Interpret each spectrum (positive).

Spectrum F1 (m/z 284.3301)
55.0538 4 C4H7+
57.0695 13 C4H9+
60.0803 21 C3H10N+
67.0536 3
69.0693 3 C5H9+
71.0850 6 C5H11+
81.0693 4
83.0850 3 C6H11+
84.9592 3
85.1003 2 C6H13+ loss of C13H29N
88.0750 3
93.0695 2
95.0851 3
102.0904 3
105.0697 2
109.0642 2
109.1007 2
119.0852 2
123.0418 2
123.0791 2
271.9931 3
284.3302 100 C19H42N+ precursor
Identity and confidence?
Ion formula C19H42N+; adduct and structure open. Observed at 12.5 min.

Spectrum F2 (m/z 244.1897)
55.0538 70 C4H7+ loss of C9H19NO3
57.0694 54 C4H9+ loss of C9H17NO3
67.0537 48 C5H7+ loss of C8H19NO3
69.0693 61 C5H9+ loss of C8H17NO3
71.0850 22 C5H11+ loss of C8H15NO3
79.0538 16 C6H7+ loss of C7H19NO3
81.0692 71 C6H9+ loss of C7H17NO3
83.0848 83 C6H11+ loss of C7H15NO3
93.0691 28 C7H9+ loss of C6H17NO3
95.0848 64 C7H11+ loss of C6H15NO3
96.0882 21
97.0641 18 C6H9O+ loss of C7H17NO2
97.1004 44 C7H13+ loss of C6H13NO3
107.0846 39 C8H11+ loss of C5H15NO3
109.1007 14 C8H13+ loss of C5H13NO3
111.0796 21 C7H11O+ loss of C6H15NO2
114.0907 16 C6H12NO+ loss of C7H14O2
121.1004 29 C9H13+ loss of C4H13NO3
163.1472 51 C12H19+ loss of CH7NO3
180.1737 79 C12H22N+ loss of CH2O2 + H2O
181.1574 16 C12H21O+ loss of CH5NO2
226.1789 100 C13H24NO2+ loss of H2O
What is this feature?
Level 3: related to the [M+H]+ ion of Brassylic acid, O=C(O)CCCCCCCCCCCC(=O)O, with +HN -O (-0.9840 Da). That gives C13H25NO3 ([M+H]+). Most simply O replaced by NH (such as acid to amide), position undetermined. Treat the relationship as a lead only. Observed at 12.5 min.

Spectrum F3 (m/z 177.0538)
55.0538 12
56.9644 20
65.0381 17 C5H5+ loss of C5H4O3
79.0536 19 C6H7+ loss of C4H2O3
80.0488 20
84.9590 53
91.0535 40 C7H7+ loss of C3H2O3
93.0691 36 C7H9+ loss of C3O3
95.0484 15 C6H7O+ loss of C4H2O2
105.0691 32 C8H9+ loss of C2O3
107.0847 28
119.0849 13
121.0276 22 C7H5O2+ loss of C3H4O
121.0640 19 C8H9O+ loss of C2O2
121.1003 26
131.0847 26
135.0796 14
149.0225 100 C8H5O3+ loss of C2H4
149.0951 12
159.0796 11
159.1159 12
177.0536 13 C10H9O3+ precursor
What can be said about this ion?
Ion formula C10H9O3+; adduct and structure open. Observed at 12.5 min.

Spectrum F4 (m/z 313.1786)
57.0331 7 C3H5O+
57.0694 26 C4H9+
69.0693 6 C5H9+
71.0849 16 C5H11+
81.0691 7 C6H9+
83.0848 5 C6H11+
85.1005 10 C6H13+
95.0848 9 C7H11+
107.0847 5 C8H11+
109.1002 5 C8H13+
145.0639 11 C10H9O+ loss of C10H16O2
157.1003 8 C12H13+ loss of C8H12O3
159.0795 83 C11H11O+ loss of C9H14O2
169.1003 7 C13H13+ loss of C7H12O3
185.0951 100 C13H13O+ loss of C7H12O2
197.0950 13 C14H13O+ loss of C6H12O2
211.1107 21 C15H15O+ loss of C5H10O2
252.1496 7
267.1733 15 C19H23O+ loss of CH2O2
283.0295 6
299.0606 17
313.1772 69 C20H25O3+ precursor
What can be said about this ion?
Ion formula C20H25O3+; adduct and structure open. Possibly formed in the source. Observed at 12.6 min.

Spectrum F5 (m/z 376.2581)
57.0695 23 C4H9+
125.0700 1 C6H9N2O+
126.0541 2 C6H8NO2+
208.1433 1 C11H18N3O+ loss of C10H16O2
209.1273 11 C11H17N2O2+ loss of C10H17NO
210.1113 1 C11H16NO3+ loss of C10H18N2
218.1276 4 C12H16N3O+ loss of C9H18O2
219.1115 2 C12H15N2O2+ loss of C9H19NO
274.1895 1
275.1740 6 C16H23N2O2+ loss of C5H11NO
292.2005 11 C16H26N3O2+ loss of C5H8O
293.1845 10 C16H25N2O3+ loss of C5H9N
302.1847 20 C17H24N3O2+ loss of C4H10O
334.2107 1 C18H28N3O3+ loss of C3H6
358.2469 2 C21H32N3O2+ loss of H2O
376.2573 100 C21H34N3O3+ precursor
What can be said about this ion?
Ion formula C21H34N3O3+; adduct and structure open. Class: Benzene and substituted derivatives. Observed at 12.6 min.

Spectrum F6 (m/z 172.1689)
55.0539 2
57.0694 40 C4H9+ loss of C6H13NO
58.0646 1
60.0439 58 C2H6NO+ loss of C8H16
69.0695 1
70.0647 2
70.0725 1
72.0439 1
74.0957 7 C4H12N+ loss of C6H10O
86.0959 1
88.0751 2
102.0909 2
112.0747 2
116.1062 54 C6H14NO+ loss of C4H8
126.0905 3
129.9849 5
130.1582 40 C8H20N+ loss of C2H2O
144.0006 6
157.0646 2
157.0990 2
158.0165 4
172.1687 100 C10H22NO+ precursor
What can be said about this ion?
Ion C10H22NO+, likely [M+H]+ of C10H21NO; structure open. Class: Carboxylic acids and derivatives. Observed at 12.6 min.
Chance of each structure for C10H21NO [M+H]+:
N,N-Dibutylacetamide, CCCCN(CCCC)C(C)=O, p=0.27
CCC(C)CCCCNC(C)=O (in silico), p=0.03
not listed, p=0.70

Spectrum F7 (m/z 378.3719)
55.0540 4
69.0696 6 C5H9+
81.0694 2
82.0648 6 C5H8N+
83.0852 3
93.0694 6 C7H9+
95.0851 7 C7H11+
97.1008 3
111.1163 3
121.1007 33 C9H13+
138.1272 100 C9H16N+
240.2677 31 C16H34N+ loss of C9H14O
378.3715 62 C25H48NO+ precursor
Identity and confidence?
Ion formula C25H48NO+; adduct and structure open. Observed at 12.6 min.

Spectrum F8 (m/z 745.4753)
55.0537 3
57.0693 11 C4H9+
67.0536 7 C5H7+
69.0692 3
71.0848 8 C5H11+
79.0534 4 C6H7+
81.0690 7 C6H9+
83.0846 3
85.1003 5 C6H13+
91.0533 7 C7H7+
93.0690 3
95.0846 11 C7H11+
105.0690 4 C8H9+
109.1001 4
119.0845 5 C9H11+
133.1000 3
146.9806 100 C2H5NaO4P+
184.0719 3
203.1781 3
313.2723 10 C19H37O3+
599.4999 4 C39H67O4+ loss of C2H4NaO4P
621.4828 37 C39H66NaO4+ loss of C2H5O4P
Identity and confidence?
Ion formula C41H71NaO8P+; adduct and structure open. This ion alone may not settle the call. Observed at 12.7 min.

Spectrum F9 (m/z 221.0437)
55.0538 11
69.0693 12
81.0693 12
91.0536 20 C7H7+ loss of C4H2O5
93.0691 16
95.0485 18
95.0849 15
105.0692 16 C8H9+ loss of C3O5
107.0849 13
109.0276 16 C6H5O2+ loss of C5H4O3
119.0849 16
121.1007 11
133.1006 13
137.0228 11 C7H5O3+ loss of C4H4O2
147.0436 14 C9H7O2+ loss of C2H2O3
147.0796 11
161.1315 11
165.0176 35 C8H5O4+ loss of C3H4O
175.0384 21 C10H7O3+ loss of CH2O2
193.0126 100 C9H5O5+ loss of C2H4
193.0488 36 C10H9O4+ loss of CO
221.0442 19 C11H9O5+ precursor
What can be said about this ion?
Ion formula C11H9O5+; adduct and structure open. Observed at 12.7 min.

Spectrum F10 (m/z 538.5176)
57.0695 6 C4H9+
61.9197 2
67.0538 2
69.0690 3
71.0850 5 C5H11+
82.0642 4 C5H8N+
85.1008 2
86.0959 3
95.0848 5 C7H11+
98.9832 3
104.1059 3
155.0094 5
176.9053 2
184.0730 5
252.2681 11
256.2628 2
264.2676 100 C18H34N+
282.2785 12
314.2769 3
319.1926 3
535.1209 2
Which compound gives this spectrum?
Head-group and chain ions give ceramide: Cer 18:1;O2/16:0, C34H67NO3, [M+H]+. Double-bond positions are not determined. Observed at 12.7 min.

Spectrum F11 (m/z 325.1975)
55.0537 3 C4H7+
57.0695 1
69.0692 20 C5H9+
71.0485 1
81.0303 3 C3H6NaO+
83.0846 1
111.1158 38 C8H15+
127.0355 20 C4H8NaO3+ loss of C12H22O2
199.1681 4 C12H23O2+ loss of C4H7NaO3
221.1499 2 C12H22NaO2+ loss of C4H8O3
237.1449 2 C12H22NaO3+ loss of C4H8O2
239.1600 1
307.2076 3
311.1884 1
325.1970 100 C16H30NaO5+ precursor
Which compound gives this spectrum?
Ion C16H30NaO5+, likely [M+Na]+ of C16H30O5; structure open. Class: Carboxylic acids and derivatives. Observed at 12.8 min.

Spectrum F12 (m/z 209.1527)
55.0538 12 C4H7+ loss of C9H14O2
56.9645 13
57.0694 17 C4H9+ loss of C9H12O2
67.0540 8 C5H7+ loss of C8H14O2
69.0696 11 C5H9+ loss of C8H12O2
79.0535 12 C6H7+ loss of C7H14O2
81.0691 18 C6H9+ loss of C7H12O2
84.9591 41
91.0535 53 C7H7+ loss of C6H14O2
93.0692 100 C7H9+ loss of C6H12O2
95.0484 27 C6H7O+ loss of C7H14O
95.0848 20 C7H11+ loss of C6H10O2
105.0440 9
107.0847 12 C8H11+ loss of C5H10O2
119.0483 10
121.1003 10 C9H13+ loss of C4H8O2
135.1165 8 C10H15+ loss of C3H6O2
163.0381 18
179.0842 11
181.0486 30
181.0985 9
209.1527 77 C13H21O2+ precursor
Best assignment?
Ion formula C13H21O2+; adduct and structure open. Observed at 12.8 min.

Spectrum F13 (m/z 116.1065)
51.9396 8
56.0491 11 C3H6N+ loss of C3H8O
58.0647 20 C3H8N+ loss of C3H6O
69.0693 8 C5H9+ loss of CH5NO
70.0646 100 C4H8N+ loss of C2H6O
71.0486 3
74.0958 13 C4H12N+ loss of C2H2O
84.0437 4
84.0801 5 C5H10N+ loss of CH4O
86.0592 2
86.0957 5 C5H12N+ loss of CH2O
88.0750 9 C4H10NO+ loss of C2H4
116.1061 2 C6H14NO+ precursor
Best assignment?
Ion formula C6H14NO+; adduct and structure open. Possibly formed in the source. Observed at 12.8 min.

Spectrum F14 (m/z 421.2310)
57.0696 6 C4H9+
71.0850 6 C5H11+
81.0694 5 C6H9+
84.0906 5
85.1002 4 C6H13+
86.0959 6
146.9808 65 C2H5NaO4P+
155.0091 6
157.8181 5
164.1769 4
180.9571 5
198.9659 5
203.0433 10 C6H13NaO4P+
221.0538 19 C6H15NaO5P+
321.1424 60 C12H27NaO6P+ loss of C6H12O
327.9682 4
411.8154 6
421.2310 100 C18H39NaO7P+ precursor
Identity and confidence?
Ion C18H39NaO7P+, likely [M+Na]+ of C18H39O7P; structure open. Class: Organic phosphoric acids and derivatives. Observed at 12.9 min.
Chance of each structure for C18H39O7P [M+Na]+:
Tri(butoxyethyl)phosphate, CCCCOCCOP(=O)(OCCOCCCC)OCCOCCCC, p=0.17
not listed, p=0.83

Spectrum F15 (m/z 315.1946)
57.0694 3
131.0846 4 C10H11+ loss of C10H16O3
145.0640 5 C10H9O+ loss of C10H18O2
147.0795 6 C10H11O+ loss of C10H16O2
157.0642 3
171.0799 5 C12H11O+ loss of C8H16O2
187.1110 100 C13H15O+ loss of C7H12O2
199.1113 11 C14H15O+ loss of C6H12O2
209.1316 2 C16H17+ loss of C4H10O3
213.1268 8
227.1423 6 C16H19O+ loss of C4H8O2
269.1894 7
301.0589 5
315.1940 32 C20H27O3+ precursor
What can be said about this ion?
[M+H]+ of 1,4a-dimethyl-9-oxo-7-propan-2-yl-3,4,10,10a-tetrahydro-2H-phenanthrene-1-carboxylic acid (C20H26O3); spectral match. c12cc(C(C)C)ccc1C1(C)CCCC(C)(C(=O)O)C1CC2=O. Belongs to Lipids and lipid-like molecules / Prenol lipids. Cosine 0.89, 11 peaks. Observed at 12.9 min.

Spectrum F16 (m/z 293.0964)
67.0537 3
81.0692 4
95.0485 2
95.0847 3
107.0846 2
123.0232 100 C7H4FO+ loss of C12H10O
151.1106 2
197.0588 16 C13H9O2+ loss of C6H5F
293.0960 17 C19H14FO2+ precursor
Annotation?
Ion C19H14FO2+, likely [M+H]+ of C19H13FO2; structure open. Class: Benzene and substituted derivatives. Observed at 12.9 min.
Chance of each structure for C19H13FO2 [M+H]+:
(2-fluorophenyl)-(4-phenoxyphenyl)methanone, O=C(c1ccc(Oc2ccccc2)cc1)c1ccccc1F, p=0.13
(4-fluorophenyl)-(4-phenoxyphenyl)methanone, O=C(c1ccc(F)cc1)c1ccc(Oc2ccccc2)cc1, p=0.05
not listed, p=0.82

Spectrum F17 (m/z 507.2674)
55.9173 4
57.0693 15 C4H9+
67.0538 4 C5H7+
71.0851 9 C5H11+
81.0692 6 C6H9+
83.0848 5 C6H11+
85.1006 6 C6H13+
95.0851 9 C7H11+
109.1002 6 C8H13+
115.0358 6 C3H8NaO3+
120.9657 5
146.9807 4 C2H5NaO4P+
176.9911 48 C3H7NaO5P+
195.0018 100 C3H9NaO6P+
212.9989 11
269.0379 9 C6H15NaO8P+
313.2720 59 C19H37O3+ loss of C3H8NaO6P
415.2228 12 C21H36O6P+ loss of CH9NaO3
433.2342 5
454.5128 4
507.2670 64 C22H45NaO9P+ precursor
What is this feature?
Lipid LPG 16:0 (C22H45O9P, [M+Na]+); chains and positions are not fixed. Observed at 12.9 min.

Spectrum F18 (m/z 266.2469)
55.0539 7 C4H7+
57.0692 4 C4H9+
67.0537 6 C5H7+ loss of C12H25NO
68.0571 3
69.0695 7 C5H9+ loss of C12H23NO
81.0692 4 C6H9+ loss of C11H23NO
83.0846 4 C6H11+ loss of C11H21NO
93.0691 4 C7H9+ loss of C10H23NO
95.0845 5 C7H11+ loss of C10H21NO
97.1000 4 C7H13+ loss of C10H19NO
122.0959 6 C8H12N+ loss of C9H20O
124.0751 3 C7H10NO+ loss of C10H22
126.0903 26 C7H12NO+ loss of C10H20
234.2206 4 C16H28N+ loss of CH4O
266.2468 100 C17H32NO+ precursor
Best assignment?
Ion formula C17H32NO+; adduct and structure open. Observed at 13.0 min.

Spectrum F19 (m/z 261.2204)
55.0539 21 C4H7+
67.0537 41 C5H7+ loss of C13H22O
69.0693 25 C5H9+ loss of C13H20O
79.0535 62 C6H7+ loss of C12H22O
81.0692 52 C6H9+ loss of C12H20O
91.0535 24 C7H7+ loss of C11H22O
93.0691 100 C7H9+ loss of C11H20O
95.0847 47 C7H11+ loss of C11H18O
105.0690 28 C8H9+ loss of C10H20O
107.0847 64 C8H11+ loss of C10H18O
109.1003 15 C8H13+ loss of C10H16O
119.0849 17 C9H11+ loss of C9H18O
121.1002 38 C9H13+ loss of C9H16O
131.0845 18 C10H11+ loss of C8H18O
135.1160 31 C10H15+ loss of C8H14O
145.1002 19 C11H13+ loss of C7H16O
149.1315 22 C11H17+ loss of C7H12O
159.1157 16 C12H15+ loss of C6H14O
161.1313 15 C12H17+ loss of C6H12O
163.1471 15 C12H19+ loss of C6H10O
243.2096 22 C18H27+ loss of H2O
261.2205 55 C18H29O+ precursor
Best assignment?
Ion formula C18H29O+; adduct and structure open. Observed at 13.0 min.

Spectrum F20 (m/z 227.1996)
55.0537 9 C4H7+ loss of C10H20O2
57.0694 60 C4H9+ loss of C10H18O2
67.0536 8 C5H7+ loss of C9H20O2
69.0693 5 C5H9+ loss of C9H18O2
71.0488 2
71.0848 18 C5H11+ loss of C9H16O2
73.0277 5 C3H5O2+ loss of C11H22
81.0692 8 C6H9+ loss of C8H18O2
83.0848 5 C6H11+ loss of C8H16O2
85.1004 8 C6H13+ loss of C8H14O2
95.0847 11 C7H11+ loss of C7H16O2
97.0644 1
97.1001 3 C7H13+ loss of C7H14O2
105.0693 2
109.1003 6 C8H13+ loss of C6H14O2
135.0993 2
171.0125 2
171.1162 2
183.0503 2
185.0283 4
199.0434 2
227.1996 100 C14H27O2+ precursor
Which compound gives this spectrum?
Ion formula C14H27O2+; adduct and structure open. Class: Fatty Acyls. Observed at 13.1 min.
Chance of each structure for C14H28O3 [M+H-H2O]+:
2-hydroxyethyl dodecanoate, CCCCCCCCCCCC(=O)OCCO, p=0.30
not listed, p=0.70

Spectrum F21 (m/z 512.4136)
57.0694 10 C4H9+
71.0851 5 C5H11+
81.0697 3
83.0850 4 C6H11+
85.1005 5 C6H13+
87.0437 4 C4H7O2+
89.0590 100 C4H9O2+
95.0842 4 C7H11+
132.8885 5
133.0851 71 C6H13O3+
177.1112 22 C8H17O4+
186.0564 4
199.8824 4
327.2006 34
339.2879 6
340.2921 32
Identity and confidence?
Ion C26H58NO8+, likely [M+NH4]+ of C26H54O8; structure open. Class: Organooxygen compounds. Observed at 13.1 min.
Chance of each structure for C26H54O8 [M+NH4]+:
Dodecylheptaglycol, CCCCCCCCCCCCOCCOCCOCCOCCOCCOCCOCCO, p=0.30
CCCCCCCCCCC(C)OCCOCCOCCOCCOCCOCCOCCO (in silico), p=0.05
not listed, p=0.65

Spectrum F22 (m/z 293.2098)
55.0538 23 C4H7+
57.0695 15 C4H9+
67.0537 25 C5H7+
69.0693 12 C5H9+
71.0850 15 C5H11+
79.0536 15 C6H7+
81.0327 12 C5H5O+
81.0692 28 C6H9+
83.0848 12 C6H11+
91.0535 12 C7H7+
93.0692 14 C7H9+
95.0484 51 C6H7O+ loss of C12H22O2
95.0848 24 C7H11+ loss of C11H18O3
107.0848 14 C8H11+ loss of C10H18O3
109.1004 13 C8H13+ loss of C10H16O3
119.0847 11 C9H11+ loss of C9H18O3
123.0233 33
149.0223 13
151.1108 100 C10H15O+ loss of C8H14O2
163.1110 14 C11H15O+ loss of C7H14O2
177.1262 13 C12H17O+ loss of C6H12O2
293.2095 24 C18H29O3+ precursor
Annotation?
Ion formula C18H29O3+; adduct and structure open. Observed at 13.1 min.

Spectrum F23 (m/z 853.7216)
55.0537 20 C4H7+
57.0694 44 C4H9+
67.0536 34 C5H7+
69.0692 33 C5H9+
71.0848 32 C5H11+
81.0691 52 C6H9+
83.0847 36 C6H11+
85.1004 18 C6H13+
93.0690 11 C7H9+
95.0846 49 C7H11+
97.1003 16 C7H13+
109.1002 28 C8H13+
121.1001 18 C9H13+
123.1158 15 C9H15+
135.1158 16 C10H15+
184.0721 11 C9H12O4+•
549.4863 20
571.4677 24 C37H63O4+
575.5016 22
597.4834 29
599.4984 11
853.7224 100 C53H98NaO6+ precursor
Best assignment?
Ion C53H98NaO6+, likely [M+Na]+ of C53H98O6; structure open. Class: Glycerolipids. Observed at 13.2 min.

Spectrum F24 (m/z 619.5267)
55.0538 39 C4H7+
57.0695 45 C4H9+
67.0537 55 C5H7+
69.0693 63 C5H9+
71.0850 23 C5H11+
81.0693 89 C6H9+
83.0849 56 C6H11+
93.0692 25 C7H9+
95.0849 100 C7H11+
97.1004 54 C7H13+
107.0847 29 C8H11+
109.1005 68 C8H13+
121.1004 36 C9H13+
123.1160 29 C9H15+
135.1161 32 C10H15+
149.1313 20 C11H17+
184.0727 37
265.2713 20
527.4807 27
545.4902 24 C36H65O3+ loss of C3H6O2
601.5165 21 C39H69O4+ loss of H2O
619.5266 60 C39H71O5+ precursor
What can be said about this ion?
Formula only (level 4): C39H70O5, [M+H]+. Observed at 13.2 min.

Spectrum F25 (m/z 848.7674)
55.0539 34 C4H7+
57.0695 78 C4H9+
67.0537 70 C5H7+
69.0693 68 C5H9+
71.0850 57 C5H11+
81.0693 92 C6H9+
83.0849 63 C6H11+
85.1005 37 C6H13+
93.0692 18 C7H9+
95.0848 100 C7H11+
97.1005 44 C7H13+
107.0848 16 C8H11+
109.1004 47 C8H13+
121.1004 35 C9H13+
123.1160 29 C9H15+
135.1161 36 C10H15+
184.0725 72 C9H12O4+•
222.0126 17
549.4865 64
551.5009 19 C35H67O4+
575.5020 63
577.5181 33
What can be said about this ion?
The ion is best explained as C53H102NO6+. Observed at 13.2 min.

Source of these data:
Instrument: Orbitrap Fusion Lumos
Sample: method: C18 HSS T3, positive mode; run type: blank
Study: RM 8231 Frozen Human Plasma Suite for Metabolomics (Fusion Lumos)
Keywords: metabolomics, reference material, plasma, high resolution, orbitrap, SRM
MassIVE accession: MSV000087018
